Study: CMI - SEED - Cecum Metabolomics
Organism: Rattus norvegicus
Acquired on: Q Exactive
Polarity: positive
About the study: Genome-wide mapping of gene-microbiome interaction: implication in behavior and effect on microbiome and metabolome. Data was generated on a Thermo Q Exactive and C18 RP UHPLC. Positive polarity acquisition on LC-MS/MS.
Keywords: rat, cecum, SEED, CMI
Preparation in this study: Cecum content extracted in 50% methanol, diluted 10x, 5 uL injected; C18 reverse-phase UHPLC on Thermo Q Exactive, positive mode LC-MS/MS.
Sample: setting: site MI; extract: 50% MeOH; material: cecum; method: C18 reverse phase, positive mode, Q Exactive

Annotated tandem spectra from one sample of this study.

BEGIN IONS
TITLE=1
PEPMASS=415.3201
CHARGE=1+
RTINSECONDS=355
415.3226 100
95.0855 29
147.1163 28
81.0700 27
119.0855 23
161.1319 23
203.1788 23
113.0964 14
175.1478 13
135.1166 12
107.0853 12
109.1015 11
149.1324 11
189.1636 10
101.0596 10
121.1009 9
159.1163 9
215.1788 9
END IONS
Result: Composition C27H43O3+; not identified further. Likely class: Steroids and steroid derivatives.
Annotated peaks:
- 81.0700 C6H9+
- 95.0855 C7H11+
- 101.0596 C5H9O2+
- 107.0853 C8H11+
- 109.1015 C8H13+
- 113.0964 C7H13O+
- 119.0855 C9H11+
- 121.1009 C9H13+
- 135.1166 C10H15+
- 147.1163 C11H15+
- 149.1324 C11H17+
- 159.1163 C12H15+
- 161.1319 C12H17+
- 175.1478 C13H19+
- 189.1636 C14H21+
- 203.1788 C15H23+
- 215.1788 C16H23+
- 415.3226 C27H43O3+ precursor

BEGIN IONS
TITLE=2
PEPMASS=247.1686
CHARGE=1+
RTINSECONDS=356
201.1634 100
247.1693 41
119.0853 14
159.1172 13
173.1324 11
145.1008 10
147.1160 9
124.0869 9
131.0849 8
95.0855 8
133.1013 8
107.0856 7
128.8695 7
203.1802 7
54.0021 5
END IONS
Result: Composition C16H23O2+; not identified further.
Annotated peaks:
- 95.0855 C7H11+
- 107.0856 C8H11+
- 119.0853 C9H11+
- 131.0849 C10H11+
- 133.1013 C10H13+
- 145.1008 C11H13+
- 147.1160 C11H15+
- 159.1172 C12H15+ loss of C4H8O2
- 173.1324 C13H17+ loss of C3H6O2
- 201.1634 C15H21+ loss of CH2O2
- 247.1693 C16H23O2+ precursor

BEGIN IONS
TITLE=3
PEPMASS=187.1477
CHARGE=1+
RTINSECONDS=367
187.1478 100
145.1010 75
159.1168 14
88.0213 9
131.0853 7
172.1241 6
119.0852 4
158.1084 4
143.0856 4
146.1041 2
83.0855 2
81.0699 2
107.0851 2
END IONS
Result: Composition C14H19+; not identified further.
Annotated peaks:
- 119.0852 C9H11+ loss of C5H8
- 131.0853 C10H11+ loss of C4H8
- 143.0856 C11H11+ loss of C3H8
- 145.1010 C11H13+ loss of C3H6
- 159.1168 C12H15+ loss of C2H4
- 187.1478 C14H19+ precursor

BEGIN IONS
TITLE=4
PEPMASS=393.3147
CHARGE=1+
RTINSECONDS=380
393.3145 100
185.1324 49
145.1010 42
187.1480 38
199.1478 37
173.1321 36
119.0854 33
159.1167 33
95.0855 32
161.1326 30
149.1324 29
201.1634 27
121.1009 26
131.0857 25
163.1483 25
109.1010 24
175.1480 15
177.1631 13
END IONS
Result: Composition C28H41O+; not identified further.
Annotated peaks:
- 95.0855 C7H11+
- 109.1010 C8H13+
- 119.0854 C9H11+
- 121.1009 C9H13+
- 131.0857 C10H11+
- 145.1010 C11H13+
- 149.1324 C11H17+
- 159.1167 C12H15+
- 161.1326 C12H17+
- 163.1483 C12H19+
- 173.1321 C13H17+
- 175.1480 C13H19+
- 177.1631 C13H21+
- 185.1324 C14H17+
- 187.1480 C14H19+
- 199.1478 C15H19+
- 201.1634 C15H21+
- 393.3145 C28H41O+ precursor

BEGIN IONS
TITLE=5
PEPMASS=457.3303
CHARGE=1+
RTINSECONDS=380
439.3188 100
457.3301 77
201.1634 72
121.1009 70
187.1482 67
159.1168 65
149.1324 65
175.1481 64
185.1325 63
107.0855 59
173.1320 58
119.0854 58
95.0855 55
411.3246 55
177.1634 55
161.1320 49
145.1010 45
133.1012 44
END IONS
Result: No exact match. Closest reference: Betulonic acid, C=C(C)C1CCC2(C(=O)O)CCC3(C)C(CCC4C5(C)CCC(=O)C(C)(C)C5CCC43C)C12 ([M+H]+ 455.3520), shifted by +1.9793 (+O -CH2). (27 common, 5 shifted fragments) That gives C29H44O4 ([M+H]+). The scaffold is a hypothesis.
Annotated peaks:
- 95.0855 C7H11+
- 107.0855 C8H11+
- 119.0854 C9H11+
- 121.1009 C9H13+
- 133.1012 C10H13+
- 145.1010 C11H13+
- 149.1324 C11H17+
- 159.1168 C12H15+
- 161.1320 C12H17+
- 173.1320 C13H17+
- 175.1481 C13H19+
- 177.1634 C13H21+
- 185.1325 C14H17+
- 187.1482 C14H19+
- 201.1634 C15H21+
- 411.3246 C28H43O2+ loss of CH2O2
- 439.3188 C29H43O3+ loss of H2O
- 457.3301 C29H45O4+ precursor

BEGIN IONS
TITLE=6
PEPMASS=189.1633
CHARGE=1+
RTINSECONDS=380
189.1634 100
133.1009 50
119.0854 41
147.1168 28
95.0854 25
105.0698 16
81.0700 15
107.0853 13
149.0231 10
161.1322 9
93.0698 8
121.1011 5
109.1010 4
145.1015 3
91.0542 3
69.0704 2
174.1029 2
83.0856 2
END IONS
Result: Composition C14H21+; not identified further.
Annotated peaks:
- 69.0704 C5H9+
- 81.0700 C6H9+
- 83.0856 C6H11+
- 91.0542 C7H7+ loss of C7H14
- 93.0698 C7H9+ loss of C7H12
- 95.0854 C7H11+ loss of C7H10
- 105.0698 C8H9+ loss of C6H12
- 107.0853 C8H11+ loss of C6H10
- 109.1010 C8H13+ loss of C6H8
- 119.0854 C9H11+ loss of C5H10
- 121.1011 C9H13+ loss of C5H8
- 133.1009 C10H13+ loss of C4H8
- 145.1015 C11H13+ loss of C3H8
- 147.1168 C11H15+ loss of C3H6
- 161.1322 C12H17+ loss of C2H4
- 189.1634 C14H21+ precursor

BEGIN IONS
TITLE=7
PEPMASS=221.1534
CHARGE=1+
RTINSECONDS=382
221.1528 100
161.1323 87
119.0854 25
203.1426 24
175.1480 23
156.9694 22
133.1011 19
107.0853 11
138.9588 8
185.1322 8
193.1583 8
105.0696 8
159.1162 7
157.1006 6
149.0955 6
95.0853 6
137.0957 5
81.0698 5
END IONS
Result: Composition C14H21O2+; not identified further.
Annotated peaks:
- 81.0698 C6H9+
- 95.0853 C7H11+
- 105.0696 C8H9+
- 107.0853 C8H11+
- 119.0854 C9H11+
- 133.1011 C10H13+ loss of C4H8O2
- 137.0957 C9H13O+ loss of C5H8O
- 149.0955 C10H13O+ loss of C4H8O
- 157.1006 C12H13+ loss of C2H8O2
- 159.1162 C12H15+ loss of C2H6O2
- 161.1323 C12H17+ loss of C2H4O2
- 175.1480 C13H19+ loss of CH2O2
- 185.1322 C14H17+ loss of 2 H2O
- 193.1583 C13H21O+ loss of CO
- 203.1426 C14H19O+ loss of H2O
- 221.1528 C14H21O2+ precursor

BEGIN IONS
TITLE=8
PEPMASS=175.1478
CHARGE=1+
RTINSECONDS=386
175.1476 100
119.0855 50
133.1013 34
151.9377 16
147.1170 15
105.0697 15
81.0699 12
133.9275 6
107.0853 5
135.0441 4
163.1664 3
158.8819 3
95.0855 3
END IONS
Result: Composition C13H19+; not identified further.
Ranked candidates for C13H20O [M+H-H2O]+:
- 2,5,5-trimethyl-1,3,6,7-tetrahydronaphthalen-2-ol, CC1(O)CC=C2C(=CCCC2(C)C)C1 0.12
- CC1=CC2=CC(O)CC(C)(C)C2CC1 (in silico) 0.03
- something else 0.85
Annotated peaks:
- 81.0699 C6H9+ loss of C7H10
- 95.0855 C7H11+ loss of C6H8
- 105.0697 C8H9+ loss of C5H10
- 107.0853 C8H11+ loss of C5H8
- 119.0855 C9H11+ loss of C4H8
- 133.1013 C10H13+ loss of C3H6
- 147.1170 C11H15+ loss of C2H4
- 175.1476 C13H19+ precursor

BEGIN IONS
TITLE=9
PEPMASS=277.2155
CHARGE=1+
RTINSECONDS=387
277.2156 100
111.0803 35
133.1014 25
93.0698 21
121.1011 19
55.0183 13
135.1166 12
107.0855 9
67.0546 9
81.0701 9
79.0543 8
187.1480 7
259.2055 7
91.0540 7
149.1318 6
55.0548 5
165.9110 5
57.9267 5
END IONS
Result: Composition C18H29O2+; not identified further.
Annotated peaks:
- 55.0183 C3H3O+
- 55.0548 C4H7+
- 67.0546 C5H7+
- 79.0543 C6H7+
- 81.0701 C6H9+
- 91.0540 C7H7+
- 93.0698 C7H9+
- 107.0855 C8H11+
- 111.0803 C7H11O+
- 121.1011 C9H13+
- 133.1014 C10H13+
- 135.1166 C10H15+
- 149.1318 C11H17+
- 187.1480 C14H19+ loss of C4H10O2
- 259.2055 C18H27O+ loss of H2O
- 277.2156 C18H29O2+ precursor

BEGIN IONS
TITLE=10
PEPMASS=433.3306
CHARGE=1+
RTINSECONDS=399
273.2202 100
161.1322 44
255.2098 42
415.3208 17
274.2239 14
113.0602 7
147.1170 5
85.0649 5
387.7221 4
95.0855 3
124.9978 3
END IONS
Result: Composition C27H45O4+; not identified further.
Annotated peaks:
- 85.0649 C5H9O+
- 113.0602 C6H9O2+
- 147.1170 C11H15+
- 161.1322 C12H17+
- 255.2098 C19H27+
- 273.2202 C19H29O+
- 415.3208 C27H43O3+ loss of H2O

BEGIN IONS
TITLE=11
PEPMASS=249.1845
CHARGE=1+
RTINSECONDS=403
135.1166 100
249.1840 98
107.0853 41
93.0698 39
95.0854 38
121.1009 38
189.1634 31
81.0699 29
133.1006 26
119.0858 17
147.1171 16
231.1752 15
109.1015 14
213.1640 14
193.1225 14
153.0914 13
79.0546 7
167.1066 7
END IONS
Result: Composition C16H25O2+; not identified further.
Annotated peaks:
- 79.0546 C6H7+
- 81.0699 C6H9+
- 93.0698 C7H9+
- 95.0854 C7H11+
- 107.0853 C8H11+
- 109.1015 C8H13+
- 119.0858 C9H11+
- 121.1009 C9H13+
- 133.1006 C10H13+
- 135.1166 C10H15+
- 147.1171 C11H15+
- 153.0914 C9H13O2+ loss of C7H12
- 167.1066 C10H15O2+ loss of C6H10
- 189.1634 C14H21+ loss of C2H4O2
- 193.1225 C12H17O2+ loss of C4H8
- 213.1640 C16H21+ loss of 2 H2O
- 249.1840 C16H25O2+ precursor

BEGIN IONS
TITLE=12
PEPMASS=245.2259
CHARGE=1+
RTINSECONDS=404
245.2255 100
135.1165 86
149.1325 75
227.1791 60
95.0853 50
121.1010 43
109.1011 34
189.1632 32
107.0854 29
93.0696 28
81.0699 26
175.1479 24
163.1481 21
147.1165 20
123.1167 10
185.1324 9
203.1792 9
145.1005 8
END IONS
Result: Composition C18H29+; not identified further.
Annotated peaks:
- 81.0699 C6H9+
- 93.0696 C7H9+
- 95.0853 C7H11+
- 107.0854 C8H11+
- 109.1011 C8H13+
- 121.1010 C9H13+
- 123.1167 C9H15+
- 135.1165 C10H15+
- 145.1005 C11H13+
- 147.1165 C11H15+ loss of C7H14
- 149.1325 C11H17+ loss of C7H12
- 163.1481 C12H19+ loss of C6H10
- 175.1479 C13H19+ loss of C5H10
- 189.1632 C14H21+ loss of C4H8
- 203.1792 C15H23+ loss of C3H6
- 245.2255 C18H29+ precursor

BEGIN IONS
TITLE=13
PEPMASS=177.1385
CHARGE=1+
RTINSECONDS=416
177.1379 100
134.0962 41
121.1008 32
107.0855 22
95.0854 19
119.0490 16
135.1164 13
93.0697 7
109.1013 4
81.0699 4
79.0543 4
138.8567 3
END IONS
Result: C11H17N2+; most likely C11H16N2 as [M+H]+. No structure assigned.
Ranked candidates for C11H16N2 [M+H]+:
- 1-(3-Methylphenyl)piperazine, Cc1cccc(N2CCNCC2)c1 0.10
- 1-(4-methylphenyl)piperazine, Cc1ccc(N2CCNCC2)cc1 0.06
- Ortho-Methylphenylpiperazine, Cc1ccccc1N1CCNCC1 0.04
- something else 0.80
Annotated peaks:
- 79.0543 C6H7+ loss of C5H10N2
- 81.0699 C6H9+ loss of C5H8N2
- 93.0697 C7H9+ loss of C4H8N2
- 95.0854 C7H11+ loss of C4H6N2
- 107.0855 C8H11+ loss of C3H6N2
- 109.1013 C8H13+ loss of C3H4N2
- 121.1008 C9H13+ loss of C2H4N2
- 134.0962 C9H12N+ loss of C2H5N
- 135.1164 C10H15+ loss of CH2N2
- 177.1379 C11H17N2+ precursor

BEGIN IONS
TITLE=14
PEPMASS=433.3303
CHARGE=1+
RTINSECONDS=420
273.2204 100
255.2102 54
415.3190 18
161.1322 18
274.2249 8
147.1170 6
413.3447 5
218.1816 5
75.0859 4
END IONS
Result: Composition C27H45O4+; not identified further.
Annotated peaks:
- 147.1170 C11H15+
- 161.1322 C12H17+
- 255.2102 C19H27+
- 273.2204 C19H29O+
- 415.3190 C27H43O3+ loss of H2O

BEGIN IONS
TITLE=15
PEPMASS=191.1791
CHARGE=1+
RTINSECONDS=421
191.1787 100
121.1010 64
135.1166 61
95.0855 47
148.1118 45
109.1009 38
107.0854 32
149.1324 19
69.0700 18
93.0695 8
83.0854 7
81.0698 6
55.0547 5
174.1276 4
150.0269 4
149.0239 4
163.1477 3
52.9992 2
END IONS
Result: Composition C14H23+; not identified further.
Annotated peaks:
- 55.0547 C4H7+
- 69.0700 C5H9+
- 81.0698 C6H9+
- 83.0854 C6H11+
- 93.0695 C7H9+ loss of C7H14
- 95.0855 C7H11+ loss of C7H12
- 107.0854 C8H11+ loss of C6H12
- 109.1009 C8H13+ loss of C6H10
- 121.1010 C9H13+ loss of C5H10
- 135.1166 C10H15+ loss of C4H8
- 149.1324 C11H17+ loss of C3H6
- 163.1477 C12H19+ loss of C2H4
- 191.1787 C14H23+ precursor

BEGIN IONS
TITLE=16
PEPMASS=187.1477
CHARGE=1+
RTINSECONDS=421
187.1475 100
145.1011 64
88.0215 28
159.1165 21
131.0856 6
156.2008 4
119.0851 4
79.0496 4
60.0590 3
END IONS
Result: Composition C14H19+; not identified further.
Annotated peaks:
- 119.0851 C9H11+ loss of C5H8
- 131.0856 C10H11+ loss of C4H8
- 145.1011 C11H13+ loss of C3H6
- 159.1165 C12H15+ loss of C2H4
- 187.1475 C14H19+ precursor

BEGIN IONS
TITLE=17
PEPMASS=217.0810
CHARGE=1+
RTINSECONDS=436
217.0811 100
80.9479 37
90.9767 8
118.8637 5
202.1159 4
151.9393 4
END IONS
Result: No confident match or formula.

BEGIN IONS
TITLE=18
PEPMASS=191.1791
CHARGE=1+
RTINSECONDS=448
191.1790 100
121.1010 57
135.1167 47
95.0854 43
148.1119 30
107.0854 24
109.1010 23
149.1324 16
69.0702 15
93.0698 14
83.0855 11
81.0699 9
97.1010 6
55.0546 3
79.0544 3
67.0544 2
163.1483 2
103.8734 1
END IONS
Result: Composition C14H23+; not identified further.
Annotated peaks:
- 55.0546 C4H7+
- 69.0702 C5H9+
- 79.0544 C6H7+
- 81.0699 C6H9+
- 83.0855 C6H11+
- 93.0698 C7H9+ loss of C7H14
- 95.0854 C7H11+ loss of C7H12
- 97.1010 C7H13+ loss of C7H10
- 107.0854 C8H11+ loss of C6H12
- 109.1010 C8H13+ loss of C6H10
- 121.1010 C9H13+ loss of C5H10
- 135.1167 C10H15+ loss of C4H8
- 149.1324 C11H17+ loss of C3H6
- 191.1790 C14H23+ precursor

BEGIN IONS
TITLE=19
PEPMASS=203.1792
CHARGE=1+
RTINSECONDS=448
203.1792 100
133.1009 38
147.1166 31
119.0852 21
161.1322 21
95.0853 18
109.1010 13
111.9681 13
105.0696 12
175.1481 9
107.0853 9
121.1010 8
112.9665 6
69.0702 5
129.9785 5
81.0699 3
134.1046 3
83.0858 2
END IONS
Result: Composition C15H23+; not identified further.
Annotated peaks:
- 69.0702 C5H9+
- 81.0699 C6H9+
- 83.0858 C6H11+
- 95.0853 C7H11+
- 105.0696 C8H9+ loss of C7H14
- 107.0853 C8H11+ loss of C7H12
- 109.1010 C8H13+ loss of C7H10
- 119.0852 C9H11+ loss of C6H12
- 121.1010 C9H13+ loss of C6H10
- 133.1009 C10H13+ loss of C5H10
- 147.1166 C11H15+ loss of C4H8
- 161.1322 C12H17+ loss of C3H6
- 175.1481 C13H19+ loss of C2H4
- 203.1792 C15H23+ precursor

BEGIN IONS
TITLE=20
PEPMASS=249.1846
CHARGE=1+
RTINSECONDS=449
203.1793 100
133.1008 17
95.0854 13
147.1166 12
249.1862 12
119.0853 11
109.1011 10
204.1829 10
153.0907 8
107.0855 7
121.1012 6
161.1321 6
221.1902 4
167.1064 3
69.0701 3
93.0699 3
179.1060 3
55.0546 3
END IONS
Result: C16H25O2+; most likely C16H24O2 as [M+H]+. No structure assigned.
Annotated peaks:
- 95.0854 C7H11+
- 107.0855 C8H11+
- 109.1011 C8H13+
- 119.0853 C9H11+
- 121.1012 C9H13+
- 133.1008 C10H13+
- 147.1166 C11H15+
- 153.0907 C9H13O2+ loss of C7H12
- 161.1321 C12H17+ loss of C4H8O2
- 203.1793 C15H23+ loss of CH2O2
- 249.1862 C16H25O2+ precursor
